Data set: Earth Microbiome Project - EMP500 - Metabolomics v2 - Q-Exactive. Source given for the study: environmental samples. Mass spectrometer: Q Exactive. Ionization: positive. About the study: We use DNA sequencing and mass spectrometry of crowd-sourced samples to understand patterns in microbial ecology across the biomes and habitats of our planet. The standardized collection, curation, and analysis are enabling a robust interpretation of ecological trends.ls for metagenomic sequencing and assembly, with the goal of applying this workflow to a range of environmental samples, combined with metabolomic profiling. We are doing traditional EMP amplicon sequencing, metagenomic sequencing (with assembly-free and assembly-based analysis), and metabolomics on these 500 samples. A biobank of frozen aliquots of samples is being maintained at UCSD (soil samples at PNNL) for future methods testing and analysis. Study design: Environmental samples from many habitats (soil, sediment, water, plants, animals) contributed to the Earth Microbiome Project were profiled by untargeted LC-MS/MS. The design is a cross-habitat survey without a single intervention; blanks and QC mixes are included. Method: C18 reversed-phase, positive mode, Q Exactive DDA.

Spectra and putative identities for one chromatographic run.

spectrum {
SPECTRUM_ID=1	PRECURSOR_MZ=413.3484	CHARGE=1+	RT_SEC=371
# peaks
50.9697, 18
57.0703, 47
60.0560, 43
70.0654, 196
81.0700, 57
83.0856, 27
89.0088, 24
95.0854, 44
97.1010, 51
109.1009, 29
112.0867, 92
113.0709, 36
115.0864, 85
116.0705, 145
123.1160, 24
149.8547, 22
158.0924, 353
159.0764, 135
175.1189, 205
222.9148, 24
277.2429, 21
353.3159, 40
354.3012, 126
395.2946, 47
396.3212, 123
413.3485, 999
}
C22H44N4O3, seen as [M+H]+. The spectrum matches C16:0 N-Acyl Arginine, N(CCCC(NC(=O)CCCCCCCCCCCCCCC)C(=O)O)=C(N)N (MSI level 2). Chain isomers are possible.
Peak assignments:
- 413.3485 = precursor
- 396.3212 = C22H42N3O3+ loss of NH3
- 354.3012 = C21H40NO3+ loss of CH5N3
- 353.3159 = C21H41N2O2+ loss of CH4N2O
- 175.1189 = C6H15N4O2+
- 159.0764 = C6H11N2O3+
- 158.0924 = C6H12N3O2+
- 123.1160 = C9H15+
- 116.0705 = C5H10NO2+
- 115.0864 = C5H11N2O+
- 113.0709 = C5H9N2O+
- 112.0867 = C5H10N3+
- 109.1009 = C8H13+
- 97.1010 = C7H13+
- 95.0854 = C7H11+
- 83.0856 = C6H11+
- 81.0700 = C6H9+
- 70.0654 = C4H8N+
- 57.0703 = C4H9+

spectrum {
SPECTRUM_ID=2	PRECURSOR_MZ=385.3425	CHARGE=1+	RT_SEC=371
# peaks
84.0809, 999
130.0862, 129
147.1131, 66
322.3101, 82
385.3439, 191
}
C22H45N2O3+; most likely C22H44N2O3 as [M+H]+. No structure assigned.
Peak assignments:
- 385.3439 = precursor
- 322.3101 = C21H40NO+ loss of CH5NO2
- 147.1131 = C6H15N2O2+
- 130.0862 = C6H12NO2+
- 84.0809 = C5H10N+
Structure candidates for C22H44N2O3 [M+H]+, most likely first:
- 2-amino-6-(hexadecanoylamino)hexanoic acid, CCCCCCCCCCCCCCCC(=O)NCCCCC(N)C(=O)O, p=0.18
- Lys-C16:0, CCCCCCCCCCCCCCCC(=O)NC(CCCCN)C(=O)O, p=0.12
- not listed, p=0.70

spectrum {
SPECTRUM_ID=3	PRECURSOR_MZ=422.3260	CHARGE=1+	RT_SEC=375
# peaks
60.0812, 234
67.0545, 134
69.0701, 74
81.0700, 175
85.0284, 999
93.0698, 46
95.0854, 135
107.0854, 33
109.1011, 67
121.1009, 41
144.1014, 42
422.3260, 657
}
[M+H]+ of CAR 18:3, C25H43NO4 (rule-based lipid annotation).
Peak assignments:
- 422.3260 = precursor
- 144.1014 = C7H14NO2+
- 121.1009 = C9H13+
- 109.1011 = C8H13+
- 95.0854 = C7H11+
- 93.0698 = C7H9+
- 85.0284 = C4H5O2+
- 81.0700 = C6H9+
- 69.0701 = C5H9+
- 67.0545 = C5H7+
- 60.0812 = C3H10N+

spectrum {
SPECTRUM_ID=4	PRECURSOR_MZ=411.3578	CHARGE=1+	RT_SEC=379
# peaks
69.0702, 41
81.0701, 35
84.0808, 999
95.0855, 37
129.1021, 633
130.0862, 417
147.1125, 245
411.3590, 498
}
C24H47N2O3+; most likely C24H46N2O3 as [M+H]+. No structure assigned.
Peak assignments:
- 411.3590 = precursor
- 147.1125 = C6H15N2O2+
- 130.0862 = C6H12NO2+
- 129.1021 = C6H13N2O+
- 84.0808 = C5H10N+
- 69.0702 = C5H9+

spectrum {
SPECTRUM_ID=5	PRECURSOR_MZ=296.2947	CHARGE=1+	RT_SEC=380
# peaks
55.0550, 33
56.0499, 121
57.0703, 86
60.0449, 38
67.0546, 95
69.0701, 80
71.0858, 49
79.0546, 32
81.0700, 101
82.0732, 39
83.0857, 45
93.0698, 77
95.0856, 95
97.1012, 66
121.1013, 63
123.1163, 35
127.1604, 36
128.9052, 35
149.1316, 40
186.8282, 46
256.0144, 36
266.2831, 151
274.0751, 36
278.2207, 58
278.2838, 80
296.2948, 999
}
Ion formula C19H38NO+; adduct and structure open.
Peak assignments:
- 296.2948 = precursor
- 278.2838 = C19H36N+ loss of H2O
- 266.2831 = C18H36N+ loss of CH2O
- 149.1316 = C11H17+ loss of C8H21NO
- 123.1163 = C9H15+ loss of C10H23NO
- 121.1013 = C9H13+ loss of C10H25NO
- 97.1012 = C7H13+ loss of C12H25NO
- 95.0856 = C7H11+
- 93.0698 = C7H9+
- 83.0857 = C6H11+
- 81.0700 = C6H9+
- 79.0546 = C6H7+
- 71.0858 = C5H11+
- 69.0701 = C5H9+
- 67.0546 = C5H7+
- 60.0449 = C2H6NO+
- 57.0703 = C4H9+
- 56.0499 = C3H6N+
- 55.0550 = C4H7+

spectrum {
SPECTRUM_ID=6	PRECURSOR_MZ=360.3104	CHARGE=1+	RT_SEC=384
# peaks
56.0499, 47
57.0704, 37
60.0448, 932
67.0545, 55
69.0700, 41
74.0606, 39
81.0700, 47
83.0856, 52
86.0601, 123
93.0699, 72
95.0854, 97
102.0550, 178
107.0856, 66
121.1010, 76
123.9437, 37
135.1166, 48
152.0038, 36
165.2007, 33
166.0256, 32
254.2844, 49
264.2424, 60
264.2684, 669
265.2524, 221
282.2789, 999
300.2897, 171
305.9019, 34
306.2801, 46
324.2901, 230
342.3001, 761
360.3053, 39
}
Lipid Cer 20:0;O3 (C20H41NO4, [M+H]+), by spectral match.
Peak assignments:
- 342.3001 = C20H40NO3+ loss of H2O
- 324.2901 = C20H38NO2+ loss of 2 H2O
- 300.2897 = C18H38NO2+ loss of C2H4O2
- 282.2789 = C18H36NO+ loss of C2H6O3
- 265.2524 = C18H33O+ loss of C2H9NO3
- 264.2684 = C18H34N+ loss of C2H8O4
- 254.2844 = C17H36N+ loss of C3H6O4
- 135.1166 = C10H15+
- 121.1010 = C9H13+
- 107.0856 = C8H11+
- 102.0550 = C4H8NO2+
- 95.0854 = C7H11+
- 93.0699 = C7H9+
- 86.0601 = C4H8NO+
- 83.0856 = C6H11+
- 81.0700 = C6H9+
- 69.0700 = C5H9+
- 67.0545 = C5H7+
- 60.0448 = C2H6NO+
- 57.0704 = C4H9+
- 56.0499 = C3H6N+

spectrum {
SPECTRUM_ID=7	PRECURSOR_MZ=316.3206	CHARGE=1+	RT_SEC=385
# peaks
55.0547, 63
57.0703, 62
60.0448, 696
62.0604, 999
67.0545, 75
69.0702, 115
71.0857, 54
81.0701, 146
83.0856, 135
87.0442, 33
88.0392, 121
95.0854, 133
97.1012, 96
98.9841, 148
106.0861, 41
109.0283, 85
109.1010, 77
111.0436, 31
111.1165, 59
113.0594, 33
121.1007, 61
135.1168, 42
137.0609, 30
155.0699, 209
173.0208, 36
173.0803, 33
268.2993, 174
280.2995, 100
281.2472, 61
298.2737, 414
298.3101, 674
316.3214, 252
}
C19H42NO2+; most likely C19H41NO2 as [M+H]+. No structure assigned.
Peak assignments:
- 316.3214 = precursor
- 298.3101 = C19H40NO+ loss of H2O
- 280.2995 = C19H38N+ loss of 2 H2O
- 268.2993 = C18H38N+ loss of CH4O2
- 135.1168 = C10H15+ loss of C9H27NO2
- 121.1007 = C9H13+ loss of C10H29NO2
- 111.1165 = C8H15+
- 109.1010 = C8H13+
- 106.0861 = C4H12NO2+
- 97.1012 = C7H13+
- 95.0854 = C7H11+
- 83.0856 = C6H11+
- 81.0701 = C6H9+
- 71.0857 = C5H11+
- 69.0702 = C5H9+
- 67.0545 = C5H7+
- 62.0604 = C2H8NO+
- 60.0448 = C2H6NO+
- 57.0703 = C4H9+
- 55.0547 = C4H7+
Structure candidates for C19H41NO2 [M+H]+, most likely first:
- 1-(2-hydroxyethylamino)heptadecan-1-ol, CCCCCCCCCCCCCCCCC(O)NCCO, p=0.18
- not listed, p=0.82

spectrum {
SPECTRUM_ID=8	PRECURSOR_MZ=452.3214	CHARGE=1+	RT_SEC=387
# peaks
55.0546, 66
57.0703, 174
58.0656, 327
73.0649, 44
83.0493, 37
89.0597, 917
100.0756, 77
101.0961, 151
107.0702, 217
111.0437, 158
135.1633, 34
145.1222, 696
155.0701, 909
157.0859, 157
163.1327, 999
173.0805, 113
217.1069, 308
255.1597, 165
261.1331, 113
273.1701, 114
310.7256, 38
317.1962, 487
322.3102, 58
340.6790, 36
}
Ion formula C22H46NO8+; adduct and structure open.
Peak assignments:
- 322.3102 = C21H40NO+ loss of CH6O7
- 217.1069 = C10H17O5+
- 173.0805 = C8H13O4+
- 163.1327 = C8H19O3+
- 157.0859 = C8H13O3+
- 155.0701 = C8H11O3+
- 145.1222 = C8H17O2+
- 111.0437 = C6H7O2+
- 107.0702 = C4H11O3+
- 101.0961 = C6H13O+
- 89.0597 = C4H9O2+
- 73.0649 = C4H9O+
- 57.0703 = C4H9+
- 55.0546 = C4H7+

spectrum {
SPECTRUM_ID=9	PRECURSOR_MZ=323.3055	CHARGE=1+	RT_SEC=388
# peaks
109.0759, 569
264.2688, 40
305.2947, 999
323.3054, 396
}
Ion formula C20H39N2O+; adduct and structure open.
Peak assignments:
- 323.3054 = precursor
- 305.2947 = C20H37N2+ loss of H2O
- 109.0759 = C6H9N2+

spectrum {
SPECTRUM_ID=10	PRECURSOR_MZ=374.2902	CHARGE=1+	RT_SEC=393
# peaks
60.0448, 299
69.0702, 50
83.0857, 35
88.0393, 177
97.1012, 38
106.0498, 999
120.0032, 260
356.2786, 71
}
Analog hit: 3-hydroxyhexadecanoyl serine | CCCCCCCCCCCCCC(O)CC(=O)NC(CO)C(=O)O | [M+H]+ | delta +14.0157 | +CH2. So [M+H]+ of C20H39NO5. Suggests one more CH2 (methylated form or homolog). Treat the relationship as a lead only.
Peak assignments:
- 356.2786 = C20H38NO4+ loss of H2O
- 106.0498 = C3H8NO3+
- 97.1012 = C7H13+
- 88.0393 = C3H6NO2+
- 83.0857 = C6H11+
- 69.0702 = C5H9+
- 60.0448 = C2H6NO+

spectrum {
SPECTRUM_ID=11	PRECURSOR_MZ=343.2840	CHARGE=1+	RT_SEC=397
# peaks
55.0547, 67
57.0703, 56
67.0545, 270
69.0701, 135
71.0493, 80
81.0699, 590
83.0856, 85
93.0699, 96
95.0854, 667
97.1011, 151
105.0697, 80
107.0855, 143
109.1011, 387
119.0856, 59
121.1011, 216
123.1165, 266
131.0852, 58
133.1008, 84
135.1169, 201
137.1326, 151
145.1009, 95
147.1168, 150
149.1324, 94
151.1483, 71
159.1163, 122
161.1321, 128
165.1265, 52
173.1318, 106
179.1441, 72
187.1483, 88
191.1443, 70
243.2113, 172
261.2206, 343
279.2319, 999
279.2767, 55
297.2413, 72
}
C20H39O4+; most likely C20H38O4 as [M+H]+. No structure assigned.
Peak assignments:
- 297.2413 = C18H33O3+ loss of C2H6O
- 279.2319 = C18H31O2+ loss of C2H8O2
- 261.2206 = C18H29O+ loss of C2H10O3
- 243.2113 = C18H27+ loss of C2H12O4
- 187.1483 = C14H19+ loss of C6H20O4
- 173.1318 = C13H17+ loss of C7H22O4
- 165.1265 = C11H17O+ loss of C9H22O3
- 161.1321 = C12H17+ loss of C8H22O4
- 159.1163 = C12H15+ loss of C8H24O4
- 151.1483 = C11H19+ loss of C9H20O4
- 149.1324 = C11H17+ loss of C9H22O4
- 147.1168 = C11H15+ loss of C9H24O4
- 145.1009 = C11H13+ loss of C9H26O4
- 137.1326 = C10H17+
- 135.1169 = C10H15+
- 133.1008 = C10H13+
- 131.0852 = C10H11+
- 123.1165 = C9H15+
- 121.1011 = C9H13+
- 119.0856 = C9H11+
- 109.1011 = C8H13+
- 107.0855 = C8H11+
- 105.0697 = C8H9+
- 97.1011 = C7H13+
- 95.0854 = C7H11+
- 93.0699 = C7H9+
- 83.0856 = C6H11+
- 81.0699 = C6H9+
- 71.0493 = C4H7O+
- 69.0701 = C5H9+
- 67.0545 = C5H7+
- 57.0703 = C4H9+
- 55.0547 = C4H7+

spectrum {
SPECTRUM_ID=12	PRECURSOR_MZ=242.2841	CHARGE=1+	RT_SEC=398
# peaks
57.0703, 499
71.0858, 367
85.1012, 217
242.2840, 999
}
Ion formula C16H36N+; adduct and structure open.
Peak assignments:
- 242.2840 = precursor
- 85.1012 = C6H13+ loss of C10H23N
- 71.0858 = C5H11+ loss of C11H25N
- 57.0703 = C4H9+ loss of C12H27N

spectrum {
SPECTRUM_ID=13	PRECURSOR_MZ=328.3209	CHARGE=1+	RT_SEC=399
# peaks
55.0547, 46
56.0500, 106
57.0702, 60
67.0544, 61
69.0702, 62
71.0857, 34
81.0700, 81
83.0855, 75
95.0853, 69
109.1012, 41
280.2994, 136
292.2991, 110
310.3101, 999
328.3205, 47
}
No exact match. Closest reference: SPB 17:1;O2 ([M+H]+ 286.2741), shifted by +42.0470 (+C3H6). Likely C20H41NO2, observed as [M+H]+. Probably C3H6 more (longer chain); the site is not known. The scaffold is a hypothesis.
Peak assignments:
- 328.3205 = precursor
- 310.3101 = C20H40NO+ loss of H2O
- 292.2991 = C20H38N+ loss of 2 H2O
- 280.2994 = C19H38N+ loss of CH4O2
- 109.1012 = C8H13+
- 95.0853 = C7H11+
- 83.0855 = C6H11+
- 81.0700 = C6H9+
- 71.0857 = C5H11+
- 69.0702 = C5H9+
- 67.0544 = C5H7+
- 57.0702 = C4H9+
- 56.0500 = C3H6N+
- 55.0547 = C4H7+

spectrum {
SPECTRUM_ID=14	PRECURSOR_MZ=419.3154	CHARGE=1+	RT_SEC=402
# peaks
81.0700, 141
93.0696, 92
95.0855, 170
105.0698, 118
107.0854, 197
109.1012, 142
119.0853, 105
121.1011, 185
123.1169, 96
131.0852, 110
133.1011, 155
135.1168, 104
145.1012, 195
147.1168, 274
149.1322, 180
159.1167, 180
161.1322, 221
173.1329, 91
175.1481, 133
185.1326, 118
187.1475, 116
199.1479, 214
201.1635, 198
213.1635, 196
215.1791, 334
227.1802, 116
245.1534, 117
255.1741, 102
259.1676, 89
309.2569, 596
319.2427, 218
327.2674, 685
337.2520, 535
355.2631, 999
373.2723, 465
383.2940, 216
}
Level 3: related to the [M+H]+ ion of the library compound, CC(CCC(=O)OCCCO)C1CCC2C3CCC4CC(O)CCC4(C)C3CC(=O)C12C, with -CH2O (-30.0106 Da). Likely C26H42O4, observed as [M+H]+.
Peak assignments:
- 383.2940 = C26H39O2+ loss of 2 H2O
- 355.2631 = C24H35O2+ loss of C2H8O2
- 337.2520 = C24H33O+ loss of C2H10O3
- 327.2674 = C23H35O+ loss of C3H8O3
- 319.2427 = C24H31+ loss of C2H12O4
- 309.2569 = C23H33+ loss of C3H10O4
- 245.1534 = C16H21O2+ loss of C10H22O2
- 227.1802 = C17H23+ loss of C9H20O4
- 215.1791 = C16H23+
- 213.1635 = C16H21+
- 201.1635 = C15H21+
- 199.1479 = C15H19+
- 187.1475 = C14H19+
- 185.1326 = C14H17+
- 173.1329 = C13H17+
- 161.1322 = C12H17+
- 159.1167 = C12H15+
- 149.1322 = C11H17+
- 147.1168 = C11H15+
- 145.1012 = C11H13+
- 135.1168 = C10H15+
- 133.1011 = C10H13+
- 131.0852 = C10H11+
- 121.1011 = C9H13+
- 119.0853 = C9H11+
- 109.1012 = C8H13+
- 107.0854 = C8H11+
- 105.0698 = C8H9+
- 95.0855 = C7H11+
- 93.0696 = C7H9+
- 81.0700 = C6H9+

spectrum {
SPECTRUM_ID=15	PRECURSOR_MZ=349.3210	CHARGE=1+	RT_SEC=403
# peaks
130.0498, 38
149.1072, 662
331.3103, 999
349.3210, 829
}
Ion formula C22H41N2O+; adduct and structure open.
Peak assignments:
- 349.3210 = precursor
- 331.3103 = C22H39N2+ loss of H2O
- 149.1072 = C9H13N2+
Structure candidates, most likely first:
- CCCCCCCCCCCCCCC1([O-])C=CC2=[N+](C)CCCN21 as [M+H]+, p=0.07
- 4-(4,5-dihydro-1H-imidazol-2-yl)nonadeca-3,5-dien-1-ol, CCCCCCCCCCCCCC=CC(=CCCO)C1=NCCN1 as [M+H]+, p=0.05
- CCCCCCCCCCCCCCC1(O)C=CC2=[N+](C)CCCN21 as [M]+, p=0.05
- 2-[4-(dodecylamino)-N-ethylanilino]ethanol, CCCCCCCCCCCCNc1ccc(N(CC)CCO)cc1 as [M+H]+, p=0.03
- not listed, p=0.80

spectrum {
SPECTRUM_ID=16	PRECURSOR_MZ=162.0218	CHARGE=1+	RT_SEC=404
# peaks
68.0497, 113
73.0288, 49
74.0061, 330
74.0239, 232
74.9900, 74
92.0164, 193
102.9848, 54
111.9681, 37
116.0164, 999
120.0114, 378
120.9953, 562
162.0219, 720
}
Ion formula C5H8NO3S+; adduct and structure open. Likely class: Carboxylic acids and derivatives.
Peak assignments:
- 162.0219 = precursor
- 120.9953 = C3H5O3S+ loss of C2H3N
- 120.0114 = C3H6NO2S+ loss of C2H2O
- 116.0164 = C4H6NOS+ loss of CH2O2
- 102.9848 = C3H3O2S+ loss of C2H5NO
- 92.0164 = C2H6NOS+ loss of C3H2O2
- 74.9900 = C2H3OS+ loss of C3H5NO2
- 74.0239 = C2H4NO2+ loss of C3H4OS
- 74.0061 = C2H4NS+ loss of C3H4O3
- 73.0288 = C3H5O2+ loss of C2H3NOS
- 68.0497 = C4H6N+ loss of CH2O3S

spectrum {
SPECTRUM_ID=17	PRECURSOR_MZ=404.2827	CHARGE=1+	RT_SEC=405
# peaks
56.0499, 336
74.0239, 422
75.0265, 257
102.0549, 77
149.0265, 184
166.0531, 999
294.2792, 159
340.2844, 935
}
C21H42NO4S+; most likely C21H41NO4S as [M+H]+. No structure assigned. Likely class: Carboxylic acids and derivatives.
Peak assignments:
- 340.2844 = C20H38NO3+ loss of CH4OS
- 294.2792 = C19H36NO+ loss of C2H6O3S
- 166.0531 = C5H12NO3S+
- 149.0265 = C5H9O3S+
- 102.0549 = C4H8NO2+
- 75.0265 = C3H7S+
- 74.0239 = C2H4NO2+
- 56.0499 = C3H6N+
Structure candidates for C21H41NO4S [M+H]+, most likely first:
- 2-(hexadecanoylamino)-4-methylsulfinylbutanoic acid, CCCCCCCCCCCCCCCC(=O)NC(CCS(C)=O)C(=O)O (in silico), p=0.16
- not listed, p=0.84

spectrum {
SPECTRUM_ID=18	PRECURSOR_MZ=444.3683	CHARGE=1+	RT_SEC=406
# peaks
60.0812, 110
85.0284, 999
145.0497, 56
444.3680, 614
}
Fragments are those of a acylcarnitine. Mass fits CAR 18:0;O, C25H49NO5, as [M+H]+.
Peak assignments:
- 444.3680 = precursor
- 145.0497 = C6H9O4+
- 85.0284 = C4H5O2+
- 60.0812 = C3H10N+
